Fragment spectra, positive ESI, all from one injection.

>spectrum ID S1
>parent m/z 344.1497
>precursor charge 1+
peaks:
91.053 [3.5]
117.034 [12.3] <C8H5O+>
118.039 [2.8]
119.050 [6.6] <C8H7O+>
145.028 [68.1] <C9H5O2+>
146.032 [7.4]
149.060 [13.3] <C9H9O2+>
151.076 [20.3] <C9H11O2+>
177.055 [100.0] <C10H9O3+>
178.059 [9.4]
179.061 [2.3]
342.131 [2.6]
//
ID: C19H21NO5, seen as [M+H]+. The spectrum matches n-feruloyl-3-methoxytyramine, COc1cc(C=CC(O)=NCCc2ccc(O)c(OC)c2)ccc1O (MSI level 2). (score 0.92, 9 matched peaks). It comes off at 4.5 min.

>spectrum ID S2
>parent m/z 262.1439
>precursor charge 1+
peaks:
89.040 [2.6]
117.034 [16.5] <C8H5O+>
118.038 [2.0]
134.036 [4.2]
145.028 [80.2] <C9H5O2+>
146.032 [6.8]
149.060 [15.8] <C9H9O2+>
163.039 [2.2]
177.055 [100.0] <C10H9O3+>
178.059 [8.1]
262.145 [14.9] <precursor>
//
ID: Composition C15H20NO3+; not identified further. It comes off at 4.8 min.

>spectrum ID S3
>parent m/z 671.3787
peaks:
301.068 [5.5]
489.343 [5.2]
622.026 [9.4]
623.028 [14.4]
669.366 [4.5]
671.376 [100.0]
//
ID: No confident match or formula. It comes off at 4.9 min.

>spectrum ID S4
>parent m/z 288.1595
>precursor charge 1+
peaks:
115.054 [11.1] <C9H7+>
137.060 [36.8] <C8H9O2+>
143.049 [13.5] <C10H7O+>
144.055 [3.9]
147.078 [3.3]
152.107 [3.4]
160.052 [10.1] <C10H8O2+•>
161.059 [8.3] <C10H9O2+>
171.045 [16.4] <C11H7O2+>
175.075 [8.1] <C11H11O2+>
188.048 [10.5] <C11H8O3+•>
203.070 [100.0] <C12H11O3+>
204.073 [11.8]
288.159 [9.7] <precursor>
//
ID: Composition C17H22NO3+; not identified further. It comes off at 5.3 min.

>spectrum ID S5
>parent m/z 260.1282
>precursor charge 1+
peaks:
89.039 [3.7] <C7H5+>
117.033 [11.8] <C8H5O+>
135.044 [4.3] <C8H7O2+>
145.029 [44.1] <C9H5O2+>
146.032 [5.0]
147.044 [8.8] <C9H7O2+ coumaroyl acylium>
163.039 [17.7] <C9H7O3+ caffeoyl acylium>
175.039 [100.0] <C10H7O3+>
176.043 [8.9]
260.128 [15.6] <precursor>
//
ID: Level 2: Ilepcimide | C15H17NO3 | [M+H]+ | O=C(C=Cc1ccc2c(c1)OCO2)N1CCCCC1 Stereochemistry is not determined. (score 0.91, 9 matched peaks). It comes off at 5.5 min.

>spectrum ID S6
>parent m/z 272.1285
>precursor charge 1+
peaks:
115.055 [26.7] <C9H7+>
116.058 [2.8]
135.044 [51.3] <C8H7O2+>
136.048 [4.0]
137.084 [4.2]
143.049 [31.6] <C10H7O+>
144.053 [3.2]
159.044 [7.6] <C10H7O2+>
171.044 [25.7] <C11H7O2+>
172.048 [3.2]
173.060 [9.9] <C11H9O2+>
201.055 [100.0] <C12H9O3+>
202.058 [11.0]
272.128 [14.2] <precursor>
//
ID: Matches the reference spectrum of Piperyline. Formula C16H17NO3, ion [M+H]+, structure O=C(C=CC=Cc1ccc2c(c1)OCO2)N1CCCC1. It comes off at 5.6 min.

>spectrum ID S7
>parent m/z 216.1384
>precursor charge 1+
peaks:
103.055 [39.8] <C8H7+>
104.058 [2.6]
131.049 [100.0] <C9H7O+>
132.053 [7.0]
216.139 [19.6] <precursor>
//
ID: Composition C14H18NO+; not identified further. It comes off at 5.6 min.

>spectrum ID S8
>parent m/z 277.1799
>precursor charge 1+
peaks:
115.054 [7.4] <C9H7+>
117.070 [33.4] <C9H9+>
137.060 [24.2] <C8H9O2+>
138.064 [3.0]
143.050 [9.6] <C10H7O+>
145.065 [100.0] <C10H9O+>
146.067 [10.1]
157.066 [3.2]
162.067 [32.8] <C10H10O2+•>
163.072 [4.9]
175.076 [8.8] <C11H11O2+>
177.091 [70.1] <C11H13O2+>
178.095 [6.9]
275.277 [11.0]
//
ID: Level 2: 6-Gingerol | C17H26O4 | [M+H-H2O]+ | CCCCCC(O)CC(=O)CCc1ccc(O)c(OC)c1. It comes off at 5.7 min.

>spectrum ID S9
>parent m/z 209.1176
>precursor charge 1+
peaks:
91.054 [5.2] <C7H7+>
93.034 [8.6] <C6H5O+>
103.054 [6.4] <C8H7+>
110.036 [11.6] <C6H6O2+•>
119.049 [13.0] <C8H7O+>
125.059 [31.0] <C7H9O2+>
131.049 [13.6] <C9H7O+>
147.045 [7.7] <C9H7O2+>
151.075 [11.7] <C9H11O2+>
153.055 [100.0] <C8H9O3+>
154.059 [6.4]
168.079 [38.3] <C9H12O3+•>
179.071 [12.1] <C10H11O3+>
194.093 [9.7]
//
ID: C12H17O3+; most likely C12H16O3 as [M+H]+. No structure assigned. It comes off at 5.8 min.
Ranked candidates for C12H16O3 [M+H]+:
- Elemicin, C=CCc1cc(OC)c(OC)c(OC)c1 (0.55)
- gamma-Asarone, C=CCc1cc(OC)c(OC)cc1OC (0.20)
- other (0.25)

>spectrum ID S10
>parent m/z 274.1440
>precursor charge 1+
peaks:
115.055 [33.1] <C9H7+>
117.070 [5.1] <C9H9+>
135.044 [100.0] <C8H7O2+>
136.048 [6.7]
143.049 [34.4] <C10H7O+>
144.053 [3.1]
145.065 [5.4] <C10H9O+>
150.055 [6.0] <C8H8NO2+>
159.044 [8.5] <C10H7O2+>
171.045 [24.7] <C11H7O2+>
173.060 [10.0] <C11H9O2+>
201.055 [80.0] <C12H9O3+>
202.059 [9.1]
274.144 [5.9] <precursor>
//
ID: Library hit: Piperlonguminine; C16H19NO3; [M+H]+; CC(C)CNC(=O)C=CC=Cc1ccc2c(c1)OCO2. It comes off at 5.9 min.

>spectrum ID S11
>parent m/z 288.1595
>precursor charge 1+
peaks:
135.044 [100.0] <C8H7O2+ methylenedioxybenzyl or methoxybenzoyl>
136.048 [8.5]
138.092 [29.2] <C8H12NO+>
139.095 [2.5]
152.108 [2.3] <C9H14NO+>
153.115 [3.5]
161.059 [2.4] <C10H9O2+>
288.160 [40.0] <precursor>
//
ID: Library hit: Piperanine; C17H21NO3; [M+H]+; O=C(C=CCCc1ccc2c(c1)OCO2)N1CCCCC1. It comes off at 5.9 min.

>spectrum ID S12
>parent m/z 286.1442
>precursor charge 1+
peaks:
112.076 [2.4] <C6H10NO+>
115.055 [17.2] <C9H7+>
135.044 [31.9] <C8H7O2+>
136.048 [2.8]
143.049 [22.6] <C10H7O+>
144.053 [2.4]
151.100 [4.2]
159.044 [5.4] <C10H7O2+>
171.045 [20.1] <C11H7O2+>
172.048 [2.4]
173.060 [8.5] <C11H9O2+>
201.055 [100.0] <C12H9O3+>
202.058 [11.9]
286.144 [16.3] <precursor>
//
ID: Neutral formula C17H19NO3 ([M+H]+); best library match Piperine, SMILES O=C(C=CC=Cc1ccc2c(c1)OCO2)N1CCCCC1. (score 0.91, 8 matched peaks). It comes off at 6.0 min.

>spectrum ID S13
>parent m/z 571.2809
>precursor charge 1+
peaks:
135.044 [2.6]
201.055 [27.1] <C12H9O3+>
202.058 [3.4]
286.144 [100.0] <C17H20NO3+>
287.148 [29.1]
288.150 [2.6]
//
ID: Composition C34H39N2O6+; not identified further. Likely class: Benzodioxoles. It comes off at 6.0 min.

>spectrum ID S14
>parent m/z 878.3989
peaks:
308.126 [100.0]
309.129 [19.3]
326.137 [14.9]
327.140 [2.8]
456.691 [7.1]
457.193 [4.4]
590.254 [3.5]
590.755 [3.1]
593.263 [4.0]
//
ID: No confident match or formula. It comes off at 6.0 min.

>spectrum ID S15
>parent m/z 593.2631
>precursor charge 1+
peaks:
308.126 [100.0] <C17H19NNaO3+>
309.129 [18.3]
310.133 [2.0]
326.137 [13.9] <C17H21NNaO4+>
327.140 [2.7]
447.688 [2.4]
456.692 [3.0]
//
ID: Composition C34H38N2NaO6+; not identified further. It comes off at 6.0 min.

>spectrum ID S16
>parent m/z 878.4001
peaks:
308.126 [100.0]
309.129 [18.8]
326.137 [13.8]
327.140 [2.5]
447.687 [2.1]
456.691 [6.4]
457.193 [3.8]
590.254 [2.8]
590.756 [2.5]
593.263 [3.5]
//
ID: Unassigned. It comes off at 6.0 min.

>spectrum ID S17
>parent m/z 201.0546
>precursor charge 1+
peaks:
115.055 [100.0] <C9H7+>
116.058 [7.1]
143.049 [27.6] <C10H7O+>
144.053 [2.4]
159.044 [3.8]
171.045 [9.7] <C11H7O2+>
173.061 [2.8]
201.055 [16.1] <precursor>
//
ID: Composition C12H9O3+; not identified further. It comes off at 6.0 min.

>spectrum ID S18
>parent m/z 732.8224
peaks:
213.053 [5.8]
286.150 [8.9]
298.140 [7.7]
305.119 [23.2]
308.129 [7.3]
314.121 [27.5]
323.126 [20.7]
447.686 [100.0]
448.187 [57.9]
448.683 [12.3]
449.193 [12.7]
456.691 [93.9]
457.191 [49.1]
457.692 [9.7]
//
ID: Not annotated. It comes off at 6.1 min.

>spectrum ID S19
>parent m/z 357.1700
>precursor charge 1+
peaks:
103.054 [8.1] <C8H7+>
105.070 [13.3] <C8H9+>
118.042 [19.4] <C8H6O+•>
124.052 [12.2] <C7H8O2+•>
133.065 [39.3] <C9H9O+>
134.071 [7.8]
135.081 [10.2] <C9H11O+>
150.067 [24.1] <C9H10O2+•>
151.074 [8.6]
161.060 [9.3] <C10H9O2+>
164.084 [6.2]
165.091 [42.9] <C10H13O2+>
193.086 [100.0] <C11H13O3+>
194.090 [10.0]
//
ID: [M+H-H2O]+ of 4-[2-(2,6-dimethoxy-4-prop-2-enylphenoxy)-1-hydroxypropyl]-2-methoxyphenol (C21H26O6); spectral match. C=CCc1cc(OC)c(OC(C)C(O)c2ccc(O)c(OC)c2)c(OC)c1 A positional isomer or stereoisomer could give the same spectrum. It comes off at 6.2 min.

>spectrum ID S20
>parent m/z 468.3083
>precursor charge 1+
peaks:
104.107 [16.6] <C5H14NO+>
124.992 [3.6]
137.047 [28.7] <C7H7NO2+•>
184.044 [5.5]
184.074 [100.0] <C5H15NO4P+>
185.077 [3.9]
258.116 [3.3]
285.244 [3.9]
415.281 [3.6]
449.254 [5.5]
450.296 [6.5]
468.306 [14.1] <precursor>
//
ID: [M+H]+ of LPC 14:0, C22H46NO7P (rule-based lipid annotation). Branching and the place of the chain on the backbone are not determined. It comes off at 6.4 min.

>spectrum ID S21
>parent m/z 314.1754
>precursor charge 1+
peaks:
103.055 [21.7] <C8H7+>
112.076 [2.5]
131.049 [100.0] <C9H7O+>
132.053 [9.1]
135.044 [5.8] <C8H7O2+>
138.092 [19.7] <C8H12NO+>
141.070 [2.9]
153.115 [2.8]
161.060 [25.3] <C10H9O2+>
162.063 [2.7]
169.065 [3.8]
187.076 [2.3]
201.091 [2.1]
314.175 [10.0] <precursor>
//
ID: Composition C19H24NO3+; not identified further. It comes off at 6.5 min.

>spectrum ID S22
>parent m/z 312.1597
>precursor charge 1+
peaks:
103.055 [6.4] <C8H7+>
112.076 [8.0] <C6H10NO+>
131.049 [27.5] <C9H7O+>
138.092 [6.5] <C8H12NO+>
141.070 [76.6] <C11H9+>
142.073 [9.0]
161.060 [8.0] <C10H9O2+>
169.065 [100.0] <C12H9O+>
170.068 [12.3]
197.060 [28.7] <C13H9O2+>
198.064 [3.9]
199.076 [24.7] <C13H11O2+>
227.071 [53.4] <C14H11O3+>
228.074 [7.5]
//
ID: Composition C19H22NO3+; not identified further. It comes off at 6.5 min.

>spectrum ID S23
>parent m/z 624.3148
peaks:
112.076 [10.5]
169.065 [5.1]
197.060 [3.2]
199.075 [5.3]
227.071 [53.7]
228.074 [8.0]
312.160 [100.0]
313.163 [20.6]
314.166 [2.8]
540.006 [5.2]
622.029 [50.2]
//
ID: Unknown. It comes off at 6.6 min.

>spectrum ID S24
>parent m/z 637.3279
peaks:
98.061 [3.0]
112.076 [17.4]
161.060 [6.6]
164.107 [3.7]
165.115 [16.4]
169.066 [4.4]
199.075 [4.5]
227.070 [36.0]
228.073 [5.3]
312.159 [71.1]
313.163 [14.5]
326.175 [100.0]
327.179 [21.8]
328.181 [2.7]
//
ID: Unknown. It comes off at 6.6 min.

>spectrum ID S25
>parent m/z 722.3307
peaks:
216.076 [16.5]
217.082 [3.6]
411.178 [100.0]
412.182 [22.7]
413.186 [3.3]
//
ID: No confident match or formula. It comes off at 6.6 min.

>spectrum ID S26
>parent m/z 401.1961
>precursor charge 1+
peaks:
105.070 [6.7] <C8H9+>
118.042 [8.4]
124.052 [5.3]
133.065 [21.5] <C9H9O+>
134.070 [4.3]
135.081 [5.7] <C9H11O+>
150.068 [12.9] <C9H10O2+•>
151.075 [4.3] <C9H11O2+>
161.059 [8.6] <C10H9O2+>
165.091 [27.4] <C10H13O2+>
192.078 [5.7]
193.086 [100.0] <C11H13O3+>
194.090 [10.8]
208.110 [20.8] <C12H16O3+•>
//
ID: 2-(4-Allyl-2,6-dimethoxyphenoxy)-1-(3,4,5-trimethoxyphenyl)-1-propanol, C23H30O7, [M+H-H2O]+, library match (level 2). SMILES C=CCc1cc(OC)c(OC(C)C(O)c2cc(OC)c(OC)c(OC)c2)c(OC)c1. It comes off at 6.7 min.

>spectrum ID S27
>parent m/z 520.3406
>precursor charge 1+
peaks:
86.097 [3.4]
104.108 [20.3] <C5H14NO+>
125.000 [6.5] <C2H6O4P+>
184.074 [100.0] <C5H15NO4P+>
185.077 [5.8]
258.110 [2.8]
337.274 [3.3]
502.330 [4.5] <C26H49NO6P+>
520.341 [20.7] <precursor>
//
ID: LPC 18:2, C26H50NO7P, [M+H]+; lysophosphatidylcholine by its class-specific fragments. It comes off at 6.8 min.

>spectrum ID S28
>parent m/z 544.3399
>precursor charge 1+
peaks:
86.097 [3.7]
104.108 [23.4] <C5H14NO+>
125.000 [7.7] <C2H6O4P+>
184.074 [100.0] <C5H15NO4P+>
185.077 [6.4]
258.109 [2.9]
483.249 [5.9]
526.328 [4.2] <C28H49NO6P+>
544.339 [20.1] <precursor>
//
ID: Level 3: LPC 20:4 | C28H50NO7P | [M+H]+. The chain is known only by its carbons and double bonds. It comes off at 6.8 min.

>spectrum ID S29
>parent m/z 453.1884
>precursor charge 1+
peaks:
105.070 [3.1] <C8H9+>
118.041 [4.0]
124.052 [3.4]
133.065 [11.9] <C9H9O+>
135.080 [2.7] <C9H11O+>
150.067 [5.0]
151.075 [2.4] <C9H11O2+>
161.059 [3.5] <C10H9O2+>
165.091 [17.5] <C10H13O2+>
166.094 [2.4]
178.099 [4.9]
193.086 [100.0] <C11H13O3+>
194.089 [12.7]
393.167 [4.0] <C22H26NaO5+>
//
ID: [M+Na]+ of 2-(4-Allyl-2,6-dimethoxyphenoxy)-1-(3,4-dimethoxyphenyl)propyl acetate (C24H30O7); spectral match. c1c(C(OC(C)=O)C(C)Oc2c(OC)cc(CC=C)cc2OC)ccc(OC)c1OC. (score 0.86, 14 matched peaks). It comes off at 6.9 min.

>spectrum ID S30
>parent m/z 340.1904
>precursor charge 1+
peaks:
103.055 [23.0] <C8H7+>
112.076 [72.5] <C6H10NO+>
131.049 [100.0] <C9H7O+>
135.044 [46.8] <C8H7O2+>
138.092 [27.4] <C8H12NO+>
152.108 [13.7]
161.060 [33.7] <C10H9O2+>
164.107 [26.7] <C10H14NO+>
179.130 [36.6] <C11H17NO+•>
185.061 [14.1]
187.075 [29.3] <C12H11O2+>
227.107 [27.8] <C15H15O2+>
255.101 [17.0]
340.190 [39.6] <precursor>
//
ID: Composition C21H26NO3+; not identified further. Likely class: Benzodioxoles. It comes off at 7.0 min.

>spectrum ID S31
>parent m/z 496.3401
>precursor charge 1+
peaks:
86.098 [2.6]
104.108 [18.3] <C5H14NO+>
105.111 [2.1]
124.999 [5.6] <C2H6O4P+>
184.073 [100.0] <C5H15NO4P+>
185.077 [5.6]
258.111 [3.2]
313.274 [4.6] <C19H37O3+>
478.330 [5.0] <C24H49NO6P+>
496.340 [25.3] <precursor>
//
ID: Level 3: LPC 16:0 | C24H50NO7P | [M+H]+. Branching and the place of the chain on the backbone are not determined. It comes off at 7.0 min.

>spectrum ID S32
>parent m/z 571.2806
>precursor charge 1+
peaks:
112.076 [34.7] <C6H10NO+>
135.044 [12.4] <C8H7O2+>
175.039 [13.4] <C10H7O3+>
201.055 [66.8] <C12H9O3+>
227.071 [10.0] <C14H11O3+>
260.129 [16.5] <C15H18NO3+>
286.144 [100.0] <C17H20NO3+>
287.147 [20.1]
338.135 [8.4]
373.109 [12.5] <C23H17O5+>
458.196 [25.2] <C28H28NO5+>
459.196 [9.8]
486.192 [17.8] <C29H28NO6+>
571.280 [23.4] <precursor>
//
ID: Composition C34H39N2O6+; not identified further. Likely class: Benzodioxoles. It comes off at 7.1 min.

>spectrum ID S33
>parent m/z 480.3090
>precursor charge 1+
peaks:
121.099 [5.1]
135.118 [3.6]
173.014 [4.2]
216.062 [5.1]
247.245 [4.7]
265.255 [5.2]
308.295 [24.2] <C20H38NO+>
339.290 [100.0] <C21H39O3+>
340.294 [25.3]
341.295 [5.6]
//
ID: [M+H]+ of LPE 18:1, C23H46NO7P (rule-based lipid annotation). Double-bond position and branching are not determined. It comes off at 7.1 min.

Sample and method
Source given for the study: food metagenome
MS platform: maXis
Sample metadata: food category: food_source_complex; method: C18 reverse phase UHPLC, ESI positive, Bruker maXis impact HD; material: Turkey_or_chicken_sausage; setting: solid material, frozen; extract: ethanol-water (19:1)
Study: GFOP - Food - Beverage - Data set 1
